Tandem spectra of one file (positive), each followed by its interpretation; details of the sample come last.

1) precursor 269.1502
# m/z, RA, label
82.0655, 18, C5H8N+
84.0811, 13, C5H10N+
126.0917, 7, C7H12NO+
130.0867, 4, C6H12NO2+
150.9844, 6, 
151.9881, 4, 
163.1233, 6, C10H15N2+
164.1074, 100, C10H14NO+
181.1340, 31, C10H17N2O+ (loss of C3H4O3)
208.0061, 7, 
209.0093, 11, 
210.0064, 20, 
223.1446, 12, C12H19N2O2+ (loss of CH2O2)
227.1395, 15, C11H19N2O3+ (loss of C2H2O)
269.1508, 7, C13H21N2O4+ precursor
Annotation?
C13H21N2O4+; most likely C13H20N2O4 as [M+H]+. No structure assigned. Collision energy 25.
Candidates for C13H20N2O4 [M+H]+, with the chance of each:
  0.13 C#CCCC(=O)NCCCCC(NC(C)=O)C(=O)O (in silico)
  0.13 CC(=O)NC(CCCCNCc1ccco1)C(=O)O
  0.74 other

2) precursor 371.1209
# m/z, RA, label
95.0494, 11, C6H7O+
105.0337, 17, C7H5O+
106.0653, 8, C7H8N+
113.0170, 11, C4H5N2S+
115.0326, 8, C4H7N2S+
125.0057, 50, C6H5OS+
128.0279, 27, C4H6N3S+
139.0326, 100, C6H7N2S+
153.9925, 10, 
154.0435, 20, C6H8N3S+
156.0592, 22, C6H10N3S+
160.0000, 11, C4H6N3S2+
164.9959, 23, 
168.0479, 9, C8H10NOS+
179.9955, 11, 
182.0112, 10, 
210.0061, 22, 
228.0167, 11, 
What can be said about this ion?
C15H23N4O3S2+; most likely C15H22N4O3S2 as [M+H]+. No structure assigned. Collision energy 50.

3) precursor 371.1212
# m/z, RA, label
95.0494, 12, C6H7O+
105.0338, 14, C7H5O+
110.0603, 10, C6H8NO+
115.0327, 10, C4H7N2S+
125.0058, 41, C6H5OS+
128.0280, 29, C4H6N3S+
139.0327, 100, C6H7N2S+
154.0436, 18, C6H8N3S+
156.0593, 66, C6H10N3S+
164.9960, 13, 
168.0480, 13, C8H10NOS+
174.0157, 16, C5H8N3S2+
182.0113, 17, 
188.0314, 20, C6H10N3S2+
200.0491, 23, 
210.0063, 27, 
228.0168, 30, 
232.0212, 21, C7H10N3O2S2+
What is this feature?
C15H23N4O3S2+; most likely C15H22N4O3S2 as [M+H]+. No structure assigned. Collision energy 40.

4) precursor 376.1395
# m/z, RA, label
200.1070, 100, C13H14NO+
376.1394, 83, C19H22NO7+ precursor
What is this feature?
Ion formula C19H22NO7+; adduct and structure open. Collision energy 20.

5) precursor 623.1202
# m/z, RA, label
105.0339, 22, 
118.0655, 100, 
178.2139, 5, 
208.0059, 67, C6H4F2NO5+
268.0420, 30, 
286.0521, 6, 
323.0487, 5, 
325.0638, 84, 
326.0665, 5, 
343.0520, 4, 
343.0746, 25, 
416.0455, 5, C16H13ClF2N3O6+
418.0448, 6, C15H14ClFN3O8+
418.0817, 13, 
436.0543, 9, C18H15ClN3O8+
Annotation?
Formula only (level 4): C23H25ClF2N4O12, [M+H]+. Collision energy 40.

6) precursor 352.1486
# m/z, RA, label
118.0655, 3, C8H8N+
120.0811, 3, C8H10N+
128.0322, 46, C3H7NNaO3+
166.0867, 6, C9H12NO2+
177.1027, 3, C10H13N2O+
192.0336, 10, 
210.0442, 13, 
219.1108, 14, C10H16N2NaO2+
223.1081, 4, C11H15N2O3+
236.0235, 17, 
247.1058, 31, C11H16N2NaO3+
254.0341, 10, 
265.1164, 8, C11H18N2NaO4+ (loss of C3H5NO2)
290.1482, 3, C13H21N3NaO3+ (loss of CH2O3)
311.1247, 2, C14H19N2O6+ (loss of H4NNa)
327.1022, 9, 
334.1381, 16, C14H21N3NaO5+ (loss of H2O)
352.1486, 100, C14H23N3NaO6+ precursor
What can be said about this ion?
C14H23N3NaO6+; most likely C14H23N3O6 as [M+Na]+. No structure assigned. Collision energy 25.

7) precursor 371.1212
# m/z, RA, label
95.0494, 8, C6H7O+
110.0603, 12, C6H8NO+
138.0917, 11, C8H12NO+
139.0327, 19, C6H7N2S+
156.0593, 100, C6H10N3S+
168.0481, 13, C8H10NOS+
174.0157, 23, C5H8N3S2+
182.0113, 9, 
188.0314, 32, C6H10N3S2+
200.0492, 62, 
210.0063, 19, 
221.0223, 13, 
232.0213, 38, C7H10N3O2S2+
236.0857, 9, C11H14N3OS+
265.0468, 9, C12H13N2OS2+
270.0428, 50, 
282.0734, 21, C12H16N3OS2+ (loss of C3H7NO2)
326.0633, 66, C13H16N3O3S2+ (loss of C2H7N)
What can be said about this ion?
C15H23N4O3S2+; most likely C15H22N4O3S2 as [M+H]+. No structure assigned. Collision energy 25.

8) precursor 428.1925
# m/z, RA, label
58.0654, 20, C3H8N+
105.0336, 4, C7H5O+
123.0442, 7, C7H7O2+
163.9375, 4, 
191.1071, 100, C12H15O2+
264.2321, 4, 
284.9982, 6, 
367.1390, 40, C18H23O8+ (loss of C2H7NO)
410.1813, 8, C20H28NO8+ (loss of H2O)
Which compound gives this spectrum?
Tentative composition C20H30NO9+. Collision energy 30.

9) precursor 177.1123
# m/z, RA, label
89.0600, 100, C4H9O2+ (loss of C4H8O2)
114.9718, 7, 
133.0862, 6, C6H13O3+ (loss of C2H4O)
149.0236, 7, 
Best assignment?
Ion formula C8H17O4+; adduct and structure open. Collision energy 20.

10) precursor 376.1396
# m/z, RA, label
118.0654, 5, C8H8N+
200.1072, 100, C13H14NO+
376.1399, 5, C19H22NO7+ precursor
Best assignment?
Ion formula C19H22NO7+; adduct and structure open. Collision energy 30.

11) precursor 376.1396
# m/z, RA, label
105.0337, 4, C7H5O+
118.0654, 7, C8H8N+
200.1072, 100, C13H14NO+
Annotation?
Ion formula C19H22NO7+; adduct and structure open. Collision energy 40.

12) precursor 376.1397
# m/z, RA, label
200.1072, 100, C13H14NO+
376.1397, 24, C19H22NO7+ precursor
What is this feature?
Ion formula C19H22NO7+; adduct and structure open. Collision energy 25.

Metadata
Organism listed for the study: Homo sapiens
Data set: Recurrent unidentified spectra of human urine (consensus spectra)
